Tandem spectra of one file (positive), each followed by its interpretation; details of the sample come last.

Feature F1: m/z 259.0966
170.077=3
173.062=2
174.030=2
182.076=2
189.055=10 "C11H9O3+"
201.043=3
201.059=3
202.064=2
203.041=2
203.070=3 "C12H11O3+"
205.011=2
205.048=5 "C11H9O4+"
213.055=3 "C13H9O3+"
217.049=4 "C12H9O4+"
217.095=2
220.028=2
227.069=13 "C14H11O3+"
229.050=22 "C13H9O4+"
229.094=3
230.056=4
231.049=2
234.939=8
235.018=2
241.085=5 "C15H13O3+"
243.070=2
244.075=5
252.952=9
259.097=100 "C15H15O4+ precursor"
The ion is C15H15O4+. Estimated probability 0.99. Observed at 295 s.
Ranked candidates for C15H14O4 [M+H]+: 4-methoxy-8,8-dimethylpyrano[2,3-f]chromen-2-one, COc1cc(=O)oc2c3c(ccc12)OC(C)(C)C=C3 (0.05); Alloxanthoxyletin, COc1cc2oc(=O)ccc2c2c1C=CC(C)(C)O2 (0.04); Xanthoxyletin, COc1c2c(cc3oc(=O)ccc13)OC(C)(C)C=C2 (0.04); 5-Methoxyseselin, COc1cc2c(c3oc(=O)ccc13)C=CC(C)(C)O2 (0.03); none of these (0.84)

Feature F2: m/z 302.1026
123.084=1
126.099=1
153.101=2
170.058=2
177.164=2
189.058=1
217.081=2
241.025=1
241.075=1
242.054=2
243.103=2
244.062=16 "C13H10NO4+"
257.076=2
258.077=5 "C14H12NO4+"
259.083=2
268.908=1
269.000=2
272.058=6
273.057=1
286.070=5 "C15H12NO5+"
287.037=1
287.079=67
288.081=3
289.017=2
289.085=2
289.228=2
299.025=2
302.102=100 "C16H16NO5+ precursor"
C16H16NO5+; most likely C16H15NO5 as [M+H]+. No structure assigned. Estimated probability 0.95. Observed at 296 s.
Ranked candidates for C16H15NO5 [M+H]+: Citpressine I, COc1cc(O)c2c(=O)c3ccc(O)c(OC)c3n(C)c2c1 (0.32); grandisine I, COc1cc(O)c2c(=O)c3ccc(OC)c(O)c3n(C)c2c1 (0.09); none of these (0.59)

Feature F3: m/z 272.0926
123.126=1
157.052=1
165.056=1
167.085=1
171.068=1
175.056=1
177.006=1
185.051=1
186.057=1 "C11H8NO2+"
199.066=1
200.072=2 "C12H10NO2+"
201.079=1
202.090=1
214.053=3
215.079=1
228.078=1
229.041=1
229.077=3
240.070=1
244.096=2 "C14H14NO3+"
245.097=1
254.259=1
257.069=21
258.072=2
258.106=1
262.931=1
270.280=1
272.091=100 "C15H14NO4+ precursor"
C15H14NO4+; most likely C15H13NO4 as [M+H]+. No structure assigned. Estimated probability 0.94. Observed at 300 s.
Ranked candidates for C15H13NO4 [M+H]+: 6,8-dimethoxy-3-methyl-9H-carbazole-1,4-dione, COc1cc(OC)c2[nH]c3c(c2c1)C(=O)C(C)=CC3=O (0.10); 5,7-dimethoxy-3-methyl-9H-carbazole-1,4-dione, COc1cc(OC)c2c3c([nH]c2c1)C(=O)C=C(C)C3=O (0.07); 3,6-dimethoxy-2-methyl-9H-carbazole-1,4-dione, COC1=C(C)C(=O)c2[nH]c3ccc(OC)cc3c2C1=O (0.04); 8-hydroxy-3,7-dimethoxy-4-methylindeno[1,2-b]pyridin-5-one, COc1cc2c(cc1O)-c1ncc(OC)c(C)c1C2=O (0.03); none of these (0.76)

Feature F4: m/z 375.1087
101.059=3 "C5H9O2+"
111.045=10 "C6H7O2+"
112.039=4
129.052=4
169.016=3
169.087=9 "C9H13O3+"
187.096=20
197.011=6
227.138=8
245.140=6
267.072=4
299.909=3
302.046=5
314.071=7
317.068=9 "C16H13O7+"
327.049=7 "C17H11O7+"
328.056=10
330.042=6
334.075=3
342.074=6
343.077=4
345.063=52 "C17H13O8+"
346.057=8
357.100=4 "C19H17O7+"
360.086=6
373.126=10
373.185=36
375.107=100 "C19H19O8+ precursor"
C19H19O8+; most likely C19H18O8 as [M+H]+. No structure assigned. Likely class: Flavonoids. Estimated probability 0.95. Observed at 319 s.

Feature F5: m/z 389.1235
165.055=1 "C9H9O3+"
227.070=1
242.054=1
270.051=1
273.040=2 "C14H9O6+"
283.064=1
285.077=3 "C16H13O5+"
288.066=3
301.036=1 "C15H9O7+"
311.054=1 "C17H11O6+"
313.071=12 "C17H13O6+"
316.057=2
327.085=2 "C18H15O6+"
328.091=2
329.098=1
331.083=23 "C17H15O7+"
332.083=5
341.066=3 "C18H13O7+"
343.081=1 "C18H15O7+"
356.090=11
357.091=3
359.082=4
360.087=1
373.099=2
373.194=1
374.098=8
375.107=1
389.124=100 "C20H21O8+ precursor"
C20H20O8, [M+H]+: Artemetin or an isomer (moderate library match). COc1ccc(-c2oc3cc(OC)c(OC)c(O)c3c(=O)c2OC)cc1OC. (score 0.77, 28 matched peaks). Observed at 320 s.

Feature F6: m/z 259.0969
146.071=2
161.059=4 "C10H9O2+"
171.080=4 "C12H11O+"
172.968=2
189.053=6
192.946=3
201.055=9 "C12H9O3+"
203.037=5
205.052=12 "C11H9O4+"
213.053=3 "C13H9O3+"
215.072=2 "C13H11O3+"
215.110=2
216.047=3
216.928=7
218.017=2
220.073=2
227.070=10 "C14H11O3+"
229.050=22 "C13H9O4+"
230.059=5
231.084=2
234.944=4
236.950=4
243.100=4
244.076=6
248.037=3
248.948=5
252.944=5
259.096=100 "C15H15O4+ precursor"
The ion is C15H15O4+. Estimated probability 0.98. Observed at 329 s.
Ranked candidates for C15H14O4 [M+H]+: 4-methoxy-8,8-dimethylpyrano[2,3-f]chromen-2-one, COc1cc(=O)oc2c3c(ccc12)OC(C)(C)C=C3 (0.07); Xanthoxyletin, COc1c2c(cc3oc(=O)ccc13)OC(C)(C)C=C2 (0.07); 5-Methoxyseselin, COc1cc2c(c3oc(=O)ccc13)C=CC(C)(C)O2 (0.03); none of these (0.83)

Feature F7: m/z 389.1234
149.028=2
175.014=2
197.008=6 "C8H5O6+"
259.102=2
297.075=2 "C17H13O5+"
313.081=4
315.097=2
316.063=3
325.037=3
326.050=2
328.099=2
329.072=2
329.140=2
331.084=3 "C17H15O7+"
331.135=8
339.001=2
341.068=14 "C18H13O7+"
342.010=2
346.244=3
356.089=5
358.091=2
359.080=23 "C18H15O8+"
360.078=4
368.886=2
373.096=4
374.098=6
387.192=13
389.123=100 "C20H21O8+ precursor"
C20H21O8+; most likely C20H20O8 as [M+H]+. No structure assigned. Likely class: Flavonoids. Estimated probability 0.92. Observed at 359 s.
Ranked candidates for C20H20O8 [M+H]+: 5-Demethylnobiletin, COc1ccc(-c2cc(=O)c3c(O)c(OC)c(OC)c(OC)c3o2)cc1OC (0.10); UNII-8YB4C23QVN, COc1ccc(-c2cc(=O)c3c(OC)c(OC)c(O)c(OC)c3o2)cc1OC (0.03); none of these (0.87)

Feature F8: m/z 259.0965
123.058=1
123.070=1
161.059=4 "C10H9O2+"
173.062=2 "C11H9O2+"
177.058=2
188.074=1
189.058=4
193.047=1
194.907=2
198.923=1
201.054=2 "C12H9O3+"
202.026=3
203.045=2
203.070=3 "C12H11O3+"
205.050=8 "C11H9O4+"
215.037=2
217.051=3 "C12H9O4+"
217.086=4 "C13H13O3+"
227.069=6 "C14H11O3+"
228.072=1
229.050=19 "C13H9O4+"
230.052=3
231.065=2 "C13H11O4+"
231.104=2 "C14H15O3+"
234.945=5
243.068=4
252.952=5
259.096=100 "C15H15O4+ precursor"
The ion is C15H15O4+. Estimated probability 0.99. Observed at 363 s.
Ranked candidates for C15H14O4 [M+H]+: 4-methoxy-8,8-dimethylpyrano[2,3-f]chromen-2-one, COc1cc(=O)oc2c3c(ccc12)OC(C)(C)C=C3 (0.09); 5-Methoxyseselin, COc1cc2c(c3oc(=O)ccc13)C=CC(C)(C)O2 (0.07); none of these (0.84)

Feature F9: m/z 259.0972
90.977=1
131.049=1 "C9H7O+"
177.060=2
188.044=1
189.059=5
194.023=1
201.058=4
202.089=1
203.034=3 "C11H7O4+"
204.030=2
205.050=7 "C11H9O4+"
206.051=2
213.057=3 "C13H9O3+"
215.034=1 "C12H7O4+"
217.052=2 "C12H9O4+"
217.080=2
227.071=6 "C14H11O3+"
228.078=2
229.051=12 "C13H9O4+"
230.053=2
231.063=1
231.102=3 "C14H15O3+"
234.945=3
236.060=2
236.948=2
252.948=7
254.954=2
259.097=100 "C15H15O4+ precursor"
The ion is C15H15O4+. Estimated probability 0.97. Observed at 365 s.

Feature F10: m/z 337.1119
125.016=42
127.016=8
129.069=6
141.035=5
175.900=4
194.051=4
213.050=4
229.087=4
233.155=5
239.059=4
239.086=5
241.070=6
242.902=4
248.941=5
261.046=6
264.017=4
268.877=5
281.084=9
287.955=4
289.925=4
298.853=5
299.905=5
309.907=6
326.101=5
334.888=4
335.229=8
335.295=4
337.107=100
No annotation. Observed at 376 s.

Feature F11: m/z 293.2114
79.056=3
93.070=4
95.087=6
105.069=4 "C8H9+"
107.090=4
109.103=2
119.087=4
121.065=4 "C8H9O+"
121.101=6 "C9H13+"
131.086=6 "C10H11+"
133.103=2
135.081=3
135.106=2
145.100=4
147.118=6 "C11H15+"
149.093=2
151.116=2
173.098=2
207.135=2
215.139=3
219.139=6 "C14H19O2+"
229.194=2
251.937=2
257.190=6 "C18H25O+"
275.201=100 "C18H27O2+"
276.205=16
288.931=2
293.211=77 "C18H29O3+ precursor"
C18H29O3+; most likely C18H28O3 as [M+H]+. No structure assigned. Estimated probability 0.84. Observed at 388 s.
Ranked candidates for C18H28O3 [M+H]+: FA 18:4+1O, CCC=CCC1C(=O)C=CC1CCCCCCCC(=O)O (0.20); 10-OPDA, CCC=CCC1C=CC(=O)C1CCCCCCCC(=O)O (0.03); none of these (0.77)

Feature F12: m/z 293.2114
93.070=3
95.087=2
107.048=2
107.085=3
109.066=4 "C7H9O+"
121.064=3
123.116=4
131.085=5 "C10H11+"
133.104=5
135.083=2
135.118=3
137.094=4
143.086=2
147.116=3
151.112=5 "C10H15O+"
159.121=5
163.115=2
191.141=3
201.130=4
247.208=2
251.071=5
257.190=13 "C18H25O+"
269.083=2
269.923=3
275.201=100 "C18H27O2+"
276.205=13
291.196=2
293.210=71 "C18H29O3+ precursor"
C18H29O3+; most likely C18H28O3 as [M+H]+. No structure assigned. Estimated probability 0.80. Observed at 389 s.
Ranked candidates for C18H28O3 [M+H]+: 10-OPDA, CCC=CCC1C=CC(=O)C1CCCCCCCC(=O)O (0.10); 8-[3-oxo-2-[(E)-pent-2-enyl]cyclopenten-1-yl]octanoic acid, CCC=CCC1=C(CCCCCCCC(=O)O)CCC1=O (0.10); none of these (0.80)

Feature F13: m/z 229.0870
80.949=2
114.977=1
141.073=4
146.957=2
147.045=6 "C9H7O2+"
154.082=1
155.060=2
155.085=2 "C12H11+"
156.027=2
159.046=5 "C10H7O2+"
168.056=2
169.070=1
172.047=2
173.062=3
173.096=1 "C12H13O+"
175.041=10 "C10H7O3+"
185.061=2 "C12H9O2+"
187.040=6 "C11H7O3+"
189.020=1
189.049=2
191.948=2
194.054=2
208.063=5
211.066=2
213.053=2
214.064=7
225.082=2
229.087=100 "C14H13O3+ precursor"
The ion is C14H13O3+. Estimated probability 0.93. Observed at 412 s.

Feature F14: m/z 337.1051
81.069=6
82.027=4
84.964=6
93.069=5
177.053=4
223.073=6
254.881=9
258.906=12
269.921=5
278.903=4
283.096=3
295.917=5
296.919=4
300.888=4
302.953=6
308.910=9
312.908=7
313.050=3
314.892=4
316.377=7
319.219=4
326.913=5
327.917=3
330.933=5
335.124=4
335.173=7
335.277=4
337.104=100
Unknown. Observed at 415 s.

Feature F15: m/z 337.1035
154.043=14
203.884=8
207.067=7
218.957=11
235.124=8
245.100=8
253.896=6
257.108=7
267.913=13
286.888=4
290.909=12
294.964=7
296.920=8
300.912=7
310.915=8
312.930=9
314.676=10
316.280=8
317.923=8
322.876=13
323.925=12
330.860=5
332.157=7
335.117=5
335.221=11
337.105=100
No confident match or formula. Observed at 416 s.

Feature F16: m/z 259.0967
120.031=2
161.059=2 "C10H9O2+"
177.050=2
184.037=2
188.022=2
189.048=4
189.075=3
194.011=2
200.924=2
203.032=4
203.070=4 "C12H11O3+"
205.050=13 "C11H9O4+"
212.904=2
213.055=7 "C13H9O3+"
213.974=2
217.048=8 "C12H9O4+"
217.084=4
227.068=5
228.073=2
229.050=21 "C13H9O4+"
229.852=2
231.063=2
234.951=3
241.078=2
244.078=2
252.947=4
254.956=3
259.096=100 "C15H15O4+ precursor"
The ion is C15H15O4+. Estimated probability 0.99. Observed at 424 s.
Ranked candidates for C15H14O4 [M+H]+: 5-Methoxyseselin, COc1cc2c(c3oc(=O)ccc13)C=CC(C)(C)O2 (0.07); Xanthoxyletin, COc1c2c(cc3oc(=O)ccc13)OC(C)(C)C=C2 (0.05); Alloxanthoxyletin, COc1cc2oc(=O)ccc2c2c1C=CC(C)(C)O2 (0.05); none of these (0.83)

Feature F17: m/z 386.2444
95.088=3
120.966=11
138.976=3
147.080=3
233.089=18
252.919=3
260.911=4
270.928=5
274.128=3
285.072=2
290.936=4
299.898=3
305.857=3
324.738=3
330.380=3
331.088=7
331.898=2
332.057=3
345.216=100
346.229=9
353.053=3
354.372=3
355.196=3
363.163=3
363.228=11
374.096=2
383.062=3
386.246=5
Unassigned. Observed at 469 s.

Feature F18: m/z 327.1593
111.113=3
115.020=3
136.012=2
155.086=5 "C12H11+"
183.080=4 "C13H11O+"
217.121=3 "C14H17O2+"
227.077=4
239.071=5 "C15H11O3+"
240.079=7
240.216=3
241.049=4 "C14H9O4+"
242.056=5
243.126=3
252.935=3
255.062=9
259.098=10 "C15H15O4+"
263.896=3
271.097=16 "C16H15O4+"
272.102=7
285.082=3
285.112=13 "C17H17O4+"
288.067=2
290.907=3
297.112=6 "C18H17O4+"
298.117=3
311.132=5
316.147=3
327.159=100 "C20H23O4+ precursor"
The ion is C20H23O4+. Estimated probability 0.91. Observed at 482 s.
Ranked candidates for C20H22O4 [M+H]+: Dentatin, C=CC(C)(C)c1c2c(c(OC)c3ccc(=O)oc13)C=CC(C)(C)O2 (0.24); COc1cc(C=Cc2cc(O)c(CC=C(C)C)c(O)c2)ccc1O (0.05); none of these (0.71)

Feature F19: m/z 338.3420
81.070=1 "C6H9+"
83.086=2 "C6H11+"
93.068=1
95.085=2 "C7H11+"
97.066=1 "C6H9O+"
97.102=4 "C7H13+"
100.076=2 "C5H10NO+"
109.102=1 "C8H13+"
111.116=2 "C8H15+"
114.090=2
121.101=1 "C9H13+"
128.106=4
135.117=2 "C10H15+"
139.108=1
142.122=1 "C8H16NO+"
149.132=1 "C11H17+"
156.138=1 "C9H18NO+"
184.168=1
198.188=1
226.218=1 "C14H28NO+"
240.232=1 "C15H30NO+"
254.248=1 "C16H32NO+"
268.261=1
282.280=1 "C18H36NO+"
303.307=4 "C22H39+"
321.317=12 "C22H41O+"
322.319=2
338.342=100 "C22H44NO+ precursor"
C22H44NO+; most likely C22H43NO as [M+H]+. No structure assigned. Likely class: Fatty Acyls. Estimated probability 0.97. Observed at 684 s.

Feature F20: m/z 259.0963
90.977=7
135.957=4
148.090=5
169.103=4 "C13H13+"
171.996=6
177.056=6 "C10H9O3+"
189.057=17 "C11H9O3+"
199.076=5 "C13H11O2+"
201.054=5 "C12H9O3+"
202.025=13
202.071=8
203.065=5
205.045=6
215.072=5 "C13H11O3+"
217.051=10 "C12H9O4+"
217.087=4 "C13H13O3+"
219.154=4
226.066=5
227.074=11
229.024=5
229.050=34 "C13H9O4+"
231.061=3
234.894=12
235.890=7
243.052=10
244.073=10
256.885=6
259.097=100 "C15H15O4+ precursor"
The ion is C15H15O4+. Estimated probability 0.97. Observed at 755 s.

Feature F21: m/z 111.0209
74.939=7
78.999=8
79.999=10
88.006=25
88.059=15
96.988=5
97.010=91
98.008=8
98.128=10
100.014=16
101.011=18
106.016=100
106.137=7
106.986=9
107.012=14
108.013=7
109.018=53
Unassigned. Observed at 802 s.

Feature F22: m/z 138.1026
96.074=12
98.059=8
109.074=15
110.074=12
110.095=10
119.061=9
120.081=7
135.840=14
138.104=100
Unknown. Observed at 823 s.

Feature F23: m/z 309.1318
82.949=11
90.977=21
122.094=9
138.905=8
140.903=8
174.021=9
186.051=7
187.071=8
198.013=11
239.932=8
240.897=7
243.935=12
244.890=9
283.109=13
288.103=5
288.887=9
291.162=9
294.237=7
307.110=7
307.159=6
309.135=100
No confident match or formula. Observed at 844 s.

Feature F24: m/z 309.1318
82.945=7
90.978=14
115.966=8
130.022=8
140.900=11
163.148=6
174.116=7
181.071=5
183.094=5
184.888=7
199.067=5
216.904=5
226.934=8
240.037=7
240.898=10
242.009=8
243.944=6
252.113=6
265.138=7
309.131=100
Unknown. Observed at 849 s.

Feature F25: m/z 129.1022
85.040=5 "C3H5N2O+"
87.091=19 "C4H11N2+"
88.076=6 "C4H10NO+"
99.966=7
116.971=5
117.970=5
129.103=100 "C6H13N2O+ precursor"
The ion is C6H13N2O+. Estimated probability 0.99. Observed at 877 s.

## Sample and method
Species: Citrus sinensis
Acquired on: maXis 4G
Preparation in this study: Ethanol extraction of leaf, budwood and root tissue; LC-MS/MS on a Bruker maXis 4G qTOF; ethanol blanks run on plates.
Setting: orchard grove
Genotype: rootstock Cleopatra Mandarin
Disease rating: 3
Extract: ethanol
Material: Roots
Strain: Temple scion
Study: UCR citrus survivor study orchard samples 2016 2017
